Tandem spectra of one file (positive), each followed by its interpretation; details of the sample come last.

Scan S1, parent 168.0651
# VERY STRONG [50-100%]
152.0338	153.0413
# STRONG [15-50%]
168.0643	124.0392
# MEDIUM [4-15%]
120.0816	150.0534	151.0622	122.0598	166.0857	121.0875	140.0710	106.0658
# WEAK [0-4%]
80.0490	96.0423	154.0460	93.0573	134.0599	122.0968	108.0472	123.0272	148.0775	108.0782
C8H10NO3+; most likely C8H9NO3 as [M+H]+. No structure assigned. Estimated probability 0.89. Elutes at 0.4 min.
Fragment ions: m/z 106.0658 C7H8N+ loss of CH2O3; m/z 122.0598 C7H8NO+ loss of CH2O2; m/z 124.0392 C6H6NO2+ loss of C2H4O; m/z 140.0710 C7H10NO2+ loss of CO; m/z 152.0338 C7H6NO3+ loss of CH4; m/z 153.0413 C7H7NO3+•; m/z 168.0643 precursor

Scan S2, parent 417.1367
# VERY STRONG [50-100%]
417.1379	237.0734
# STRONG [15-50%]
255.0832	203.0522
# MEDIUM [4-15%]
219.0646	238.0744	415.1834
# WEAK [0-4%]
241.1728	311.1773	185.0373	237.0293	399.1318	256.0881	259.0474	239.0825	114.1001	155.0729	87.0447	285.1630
C16H26NaO11+; most likely C16H26O11 as [M+Na]+. No structure assigned. Estimated probability 0.94. Elutes at 0.4 min.
Fragment ions: m/z 203.0522 C6H12NaO6+; m/z 219.0646 C12H11O4+ loss of C4H15NaO7; m/z 237.0734 C10H14NaO5+ loss of C6H12O6; m/z 255.0832 C10H16NaO6+ loss of C6H10O5; m/z 417.1379 precursor

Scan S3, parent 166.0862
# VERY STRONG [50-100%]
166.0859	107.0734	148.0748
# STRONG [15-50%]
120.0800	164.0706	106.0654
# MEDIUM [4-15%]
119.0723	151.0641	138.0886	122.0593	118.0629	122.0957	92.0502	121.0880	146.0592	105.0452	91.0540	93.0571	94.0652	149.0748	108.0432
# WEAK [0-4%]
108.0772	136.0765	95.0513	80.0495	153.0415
Composition C9H12NO2+; not identified further. Estimated probability 1.00. Elutes at 0.4 min.
Fragment ions: m/z 80.0495 C5H6N+ loss of C4H6O2; m/z 91.0540 C7H7+ loss of C2H5NO2; m/z 92.0502 C6H6N+ loss of C3H6O2; m/z 94.0652 C6H8N+ loss of C3H4O2; m/z 106.0654 C7H8N+ loss of C2H4O2; m/z 107.0734 C7H9N+•; m/z 119.0723 C8H9N+•; m/z 120.0800 C8H10N+ loss of CH2O2; m/z 122.0593 C7H8NO+ loss of C2H4O; m/z 122.0957 C8H12N+ loss of CO2; m/z 136.0765 C8H10NO+ loss of CH2O; m/z 148.0748 C9H10NO+ loss of H2O; m/z 166.0859 precursor

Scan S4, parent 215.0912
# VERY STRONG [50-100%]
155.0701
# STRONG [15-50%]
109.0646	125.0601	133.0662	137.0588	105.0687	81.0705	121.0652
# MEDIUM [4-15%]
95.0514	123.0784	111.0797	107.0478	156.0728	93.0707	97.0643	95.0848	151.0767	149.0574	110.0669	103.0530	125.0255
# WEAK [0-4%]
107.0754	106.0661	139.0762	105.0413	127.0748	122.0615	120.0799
C10H15O5+; most likely C10H14O5 as [M+H]+. No structure assigned. Estimated probability 0.93. Elutes at 0.4 min.
Fragment ions: m/z 81.0705 C6H9+ loss of C4H6O5; m/z 93.0707 C7H9+ loss of C3H6O5; m/z 95.0848 C7H11+ loss of C3H4O5; m/z 97.0643 C6H9O+ loss of C4H6O4; m/z 109.0646 C7H9O+ loss of C3H6O4; m/z 111.0797 C7H11O+ loss of C3H4O4; m/z 121.0652 C8H9O+ loss of C2H6O4; m/z 125.0601 C7H9O2+ loss of C3H6O3; m/z 137.0588 C8H9O2+ loss of C2H6O3; m/z 155.0701 C8H11O3+ loss of C2H4O2

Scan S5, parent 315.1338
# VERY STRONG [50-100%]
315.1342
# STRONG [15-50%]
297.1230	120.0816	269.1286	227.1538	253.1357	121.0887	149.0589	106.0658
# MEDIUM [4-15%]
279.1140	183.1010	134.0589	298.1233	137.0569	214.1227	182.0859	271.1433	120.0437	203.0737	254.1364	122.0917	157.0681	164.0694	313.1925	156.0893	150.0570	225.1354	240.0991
C17H19N2O4+; most likely C17H18N2O4 as [M+H]+. No structure assigned. Estimated probability 0.82. Elutes at 0.6 min.
Fragment ions: m/z 106.0658 C7H8N+; m/z 120.0437 C7H6NO+ loss of C10H13NO3; m/z 120.0816 C8H10N+ loss of C9H9NO4; m/z 121.0887 C8H11N+•; m/z 134.0589 C8H8NO+ loss of C9H11NO3; m/z 149.0589 C9H9O2+ loss of C8H10N2O2; m/z 164.0694 C9H10NO2+ loss of C8H9NO2; m/z 183.1010 C10H15O3+ loss of C7H4N2O; m/z 203.0737 C15H9N+•; m/z 214.1227 C14H16NO+ loss of C3H3NO3; m/z 227.1538 C15H19N2+ loss of C2O4; m/z 269.1286 C16H17N2O2+ loss of CH2O2; m/z 271.1433 C16H19N2O2+ loss of CO2; m/z 279.1140 C17H15N2O2+ loss of 2 H2O; m/z 297.1230 C17H17N2O3+ loss of H2O; m/z 315.1342 precursor

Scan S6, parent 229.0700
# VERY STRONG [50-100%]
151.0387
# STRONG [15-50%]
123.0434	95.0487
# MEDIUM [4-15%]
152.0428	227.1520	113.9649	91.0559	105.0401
C10H13O6+; most likely C10H12O6 as [M+H]+. No structure assigned. Estimated probability 0.97. Elutes at 0.6 min.
Fragment ions: m/z 95.0487 C6H7O+ loss of C4H6O5; m/z 123.0434 C7H7O2+ loss of C3H6O4; m/z 151.0387 C8H7O3+ loss of C2H6O3

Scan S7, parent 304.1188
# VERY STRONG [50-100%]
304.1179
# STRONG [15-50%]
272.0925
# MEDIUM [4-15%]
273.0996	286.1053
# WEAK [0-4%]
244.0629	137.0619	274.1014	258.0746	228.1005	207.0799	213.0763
Level 4: C16H17NO5 | [M+H]+. Elutes at 0.8 min.
Fragment ions: m/z 207.0799 C15H11O+ loss of CH7NO4; m/z 228.1005 C14H14NO2+ loss of C2H4O3; m/z 258.0746 C14H12NO4+ loss of C2H6O; m/z 272.0925 C15H14NO4+ loss of CH4O; m/z 273.0996 C15H15NO4+•; m/z 286.1053 C16H16NO4+ loss of H2O; m/z 304.1179 precursor

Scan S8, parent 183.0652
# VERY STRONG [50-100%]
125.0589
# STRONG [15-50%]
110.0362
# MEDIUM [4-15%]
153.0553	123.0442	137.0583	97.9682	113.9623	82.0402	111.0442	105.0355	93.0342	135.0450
C9H11O4+; most likely C9H10O4 as [M+H]+. No structure assigned. Estimated probability 0.96. Elutes at 1.0 min.
Fragment ions: m/z 93.0342 C6H5O+ loss of C3H6O3; m/z 110.0362 C6H6O2+•; m/z 111.0442 C6H7O2+ loss of C3H4O2; m/z 123.0442 C7H7O2+ loss of C2H4O2; m/z 125.0589 C7H9O2+ loss of C2H2O2; m/z 135.0450 C8H7O2+ loss of CH4O2; m/z 153.0553 C8H9O3+ loss of CH2O

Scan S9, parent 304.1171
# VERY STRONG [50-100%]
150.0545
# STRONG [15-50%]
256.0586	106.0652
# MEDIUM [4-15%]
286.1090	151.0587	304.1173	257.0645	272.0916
Best ion formula, uncertain: C16H18NO5+. Estimated probability 0.66. Elutes at 1.3 min.
Fragment ions: m/z 106.0652 C7H8N+ loss of C9H10O5; m/z 150.0545 C8H8NO2+ loss of C8H10O3; m/z 256.0586 C14H10NO4+ loss of C2H8O; m/z 272.0916 C15H14NO4+ loss of CH4O; m/z 304.1173 precursor

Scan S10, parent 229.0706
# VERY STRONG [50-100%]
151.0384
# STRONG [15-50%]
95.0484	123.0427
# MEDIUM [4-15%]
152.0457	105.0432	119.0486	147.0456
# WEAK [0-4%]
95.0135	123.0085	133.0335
Composition C10H13O6+; not identified further. Possibly formed in the source. Estimated probability 1.00. Elutes at 2.3 min.
Fragment ions: m/z 95.0484 C6H7O+ loss of C4H6O5; m/z 119.0486 C8H7O+ loss of C2H6O5; m/z 151.0384 C8H7O3+ loss of C2H6O3

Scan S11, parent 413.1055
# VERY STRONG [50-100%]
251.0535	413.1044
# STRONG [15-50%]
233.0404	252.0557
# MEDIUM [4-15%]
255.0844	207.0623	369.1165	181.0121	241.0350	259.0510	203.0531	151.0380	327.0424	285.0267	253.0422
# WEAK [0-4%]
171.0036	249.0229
Level 3: C16H22O11 | [M+Na]+ | Secologanoside 7-methyl ester or isomer | C=CC1C(OC2OC(CO)C(O)C(O)C2O)OC=C(C(=O)O)C1CC(=O)O. Compound class: Prenol lipids. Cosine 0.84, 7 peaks. Elutes at 2.5 min.
Fragment ions: m/z 181.0121 C8H5O5+; m/z 203.0531 C6H12NaO6+; m/z 207.0623 C9H12NaO4+; m/z 233.0404 C10H10NaO5+ loss of C6H12O6; m/z 251.0535 C10H12NaO6+ loss of C6H10O5; m/z 369.1165 C15H22NaO9+ loss of CO2; m/z 413.1044 precursor

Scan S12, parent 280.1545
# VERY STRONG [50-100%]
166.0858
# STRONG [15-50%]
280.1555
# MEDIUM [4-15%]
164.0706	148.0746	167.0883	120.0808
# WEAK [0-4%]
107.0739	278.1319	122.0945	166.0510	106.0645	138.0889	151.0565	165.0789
Composition C15H22NO4+; not identified further. Estimated probability 0.99. Elutes at 3.1 min.
Fragment ions: m/z 120.0808 C8H10N+ loss of C7H12O4; m/z 148.0746 C9H10NO+ loss of C6H12O3; m/z 164.0706 C9H10NO2+ loss of C6H12O2; m/z 166.0858 C9H12NO2+ loss of C6H10O2; m/z 280.1555 precursor

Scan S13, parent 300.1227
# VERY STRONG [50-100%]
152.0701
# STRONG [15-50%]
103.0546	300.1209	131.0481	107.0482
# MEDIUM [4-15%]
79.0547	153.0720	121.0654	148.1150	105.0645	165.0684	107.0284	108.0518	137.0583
Composition C17H18NO4+; not identified further. Estimated probability 0.98. Elutes at 3.4 min.
Possible structures for C17H17NO4 [M+H]+ (probability): 3-[(2-phenoxyacetyl)amino]-3-phenylpropanoic acid, O=C(O)CC(NC(=O)COc1ccccc1)c1ccccc1, p=6%; COc1cccc(C=NC(Cc2ccccc2)C(=O)O)c1O, p=5%; CC(=NC(Cc1ccccc1)C(=O)O)c1cc(O)ccc1O, p=4%; CC(=NC(Cc1ccccc1)C(=O)O)c1ccc(O)cc1O, p=4%; other, p=81%
Fragment ions: m/z 79.0547 C6H7+; m/z 103.0546 C8H7+ loss of C9H11NO4; m/z 107.0482 C7H7O+ loss of C10H11NO3; m/z 121.0654 C8H9O+ loss of C9H9NO3; m/z 131.0481 C9H7O+ loss of C8H11NO3; m/z 152.0701 C8H10NO2+ loss of C9H8O2; m/z 300.1209 precursor

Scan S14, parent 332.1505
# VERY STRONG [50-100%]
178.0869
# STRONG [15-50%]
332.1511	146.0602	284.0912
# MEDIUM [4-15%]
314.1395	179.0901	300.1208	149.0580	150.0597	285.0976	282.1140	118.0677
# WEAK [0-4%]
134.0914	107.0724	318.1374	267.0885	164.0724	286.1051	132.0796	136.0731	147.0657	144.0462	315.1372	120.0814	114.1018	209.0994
C18H22NO5+; most likely C18H21NO5 as [M+H]+. No structure assigned. Estimated probability 0.84. Elutes at 3.5 min.
Fragment ions: m/z 146.0602 C9H8NO+ loss of C9H14O4; m/z 178.0869 C10H12NO2+ loss of C8H10O3; m/z 282.1140 C17H16NO3+ loss of CH6O2; m/z 284.0912 C16H14NO4+ loss of C2H8O; m/z 300.1208 C17H18NO4+ loss of CH4O; m/z 314.1395 C18H20NO4+ loss of H2O; m/z 332.1511 precursor

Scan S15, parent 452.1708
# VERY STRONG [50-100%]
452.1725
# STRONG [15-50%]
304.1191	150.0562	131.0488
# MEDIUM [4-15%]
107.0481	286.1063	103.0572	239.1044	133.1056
No annotation. Elutes at 3.5 min.

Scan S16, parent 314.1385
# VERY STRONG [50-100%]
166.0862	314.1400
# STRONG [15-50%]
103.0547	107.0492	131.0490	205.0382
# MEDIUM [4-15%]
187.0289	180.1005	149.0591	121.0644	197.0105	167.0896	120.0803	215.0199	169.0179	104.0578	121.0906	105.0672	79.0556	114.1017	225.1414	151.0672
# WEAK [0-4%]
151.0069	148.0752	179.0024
Composition C18H20NO4+; not identified further. Estimated probability 0.99. Elutes at 3.6 min.
Fragment ions: m/z 103.0547 C8H7+; m/z 107.0492 C7H7O+; m/z 120.0803 C8H10N+ loss of C10H10O4; m/z 121.0644 C8H9O+ loss of C10H11NO3; m/z 131.0490 C9H7O+ loss of C9H13NO3; m/z 149.0591 C9H9O2+ loss of C9H11NO2; m/z 166.0862 C9H12NO2+ loss of C9H8O2; m/z 314.1400 precursor

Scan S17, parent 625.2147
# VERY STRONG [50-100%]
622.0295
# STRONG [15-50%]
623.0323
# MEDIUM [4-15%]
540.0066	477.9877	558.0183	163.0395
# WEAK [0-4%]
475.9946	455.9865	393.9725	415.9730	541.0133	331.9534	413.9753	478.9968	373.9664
Not annotated. Elutes at 4.0 min.

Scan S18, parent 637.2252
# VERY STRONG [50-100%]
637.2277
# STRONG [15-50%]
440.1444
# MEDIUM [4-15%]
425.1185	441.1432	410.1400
C32H38NaO12+; most likely C32H38O12 as [M+Na]+. No structure assigned. Class: Furanoid lignans. Estimated probability 0.98. Elutes at 4.8 min.
Possible structures for C32H38O12 [M+Na]+ (probability): buddlenol C, COc1cc(C(O)C(CO)Oc2c(OC)cc(C3OCC4C(c5cc(OC)c(O)c(OC)c5)OCC34)cc2OC)ccc1O, p=43%; COc1cc(C(O)C(OC)Oc2c(OC)cc(C3OCC4C(c5cc(OC)c(O)c(OC)c5)OCC34)cc2OC)ccc1O, p=11%; COc1cc(C2OCC3C(c4cc(OC)c(OC(CO)C(O)c5cccc(O)c5OC)c(OC)c4)OCC23)cc(OC)c1O, p=7%; COc1ccc(C(O)C(CO)Oc2c(OC)cc(C3OCC4C(c5cc(OC)c(O)c(OC)c5)OCC34)cc2OC)cc1O, p=7%; COc1cc(C(O)C(CO)Oc2c(OC)cc(C3OC(c4cc(OC)c(O)c(OC)c4)C4COCC34)cc2OC)ccc1O, p=3%; other, p=29%
Fragment ions: m/z 425.1185 C21H22NaO8+; m/z 637.2277 precursor

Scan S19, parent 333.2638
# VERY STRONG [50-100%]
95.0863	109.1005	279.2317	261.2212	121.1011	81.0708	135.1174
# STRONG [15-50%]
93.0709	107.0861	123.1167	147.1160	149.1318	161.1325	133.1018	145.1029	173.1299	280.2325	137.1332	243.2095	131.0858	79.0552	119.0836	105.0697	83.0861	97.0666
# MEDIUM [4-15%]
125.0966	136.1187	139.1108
C18H37O5+; most likely C18H36O5 as [M+H]+. No structure assigned. Class: Fatty Acyls. Estimated probability 0.97. Elutes at 5.1 min.
Fragment ions: m/z 79.0552 C6H7+; m/z 81.0708 C6H9+; m/z 83.0861 C6H11+; m/z 95.0863 C7H11+; m/z 105.0697 C8H9+; m/z 107.0861 C8H11+; m/z 109.1005 C8H13+; m/z 121.1011 C9H13+; m/z 123.1167 C9H15+; m/z 125.0966 C8H13O+; m/z 131.0858 C10H11+; m/z 133.1018 C10H13+; m/z 135.1174 C10H15+ loss of C8H22O5; m/z 137.1332 C10H17+ loss of C8H20O5; m/z 139.1108 C9H15O+ loss of C9H22O4; m/z 147.1160 C11H15+ loss of C7H22O5; m/z 149.1318 C11H17+ loss of C7H20O5; m/z 161.1325 C12H17+ loss of C6H20O5; m/z 243.2095 C18H27+ loss of H10O5; m/z 261.2212 C18H29O+ loss of H8O4; m/z 279.2317 C18H31O2+ loss of 3 H2O

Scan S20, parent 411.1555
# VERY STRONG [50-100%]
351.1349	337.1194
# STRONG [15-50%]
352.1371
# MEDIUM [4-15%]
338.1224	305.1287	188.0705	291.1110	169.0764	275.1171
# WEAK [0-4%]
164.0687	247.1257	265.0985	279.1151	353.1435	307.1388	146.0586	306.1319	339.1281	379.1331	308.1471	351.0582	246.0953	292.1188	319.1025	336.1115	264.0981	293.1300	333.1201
C22H23N2O6+; most likely C22H22N2O6 as [M+H]+. No structure assigned. Estimated probability 0.91. Elutes at 5.4 min.
Fragment ions: m/z 169.0764 C11H9N2+; m/z 188.0705 C11H10NO2+; m/z 275.1171 C18H15N2O+ loss of C4H8O5; m/z 291.1110 C18H15N2O2+ loss of C4H8O4; m/z 305.1287 C19H17N2O2+ loss of C3H6O4; m/z 337.1194 C19H17N2O4+ loss of C3H6O2; m/z 351.1349 C20H19N2O4+ loss of C2H4O2

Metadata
Source given for the study: food fermentation metagenome
MS platform: maXis
Preparation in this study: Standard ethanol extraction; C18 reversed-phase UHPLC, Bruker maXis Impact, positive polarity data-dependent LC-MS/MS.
Run details: food description: black olives, pitted, extra large; material: Olives_black; method: maXis Impact, C18 RP-UHPLC, positive mode LC-MS/MS; extract: ethanol
Study: GFOP - Food - Plate4 fermented
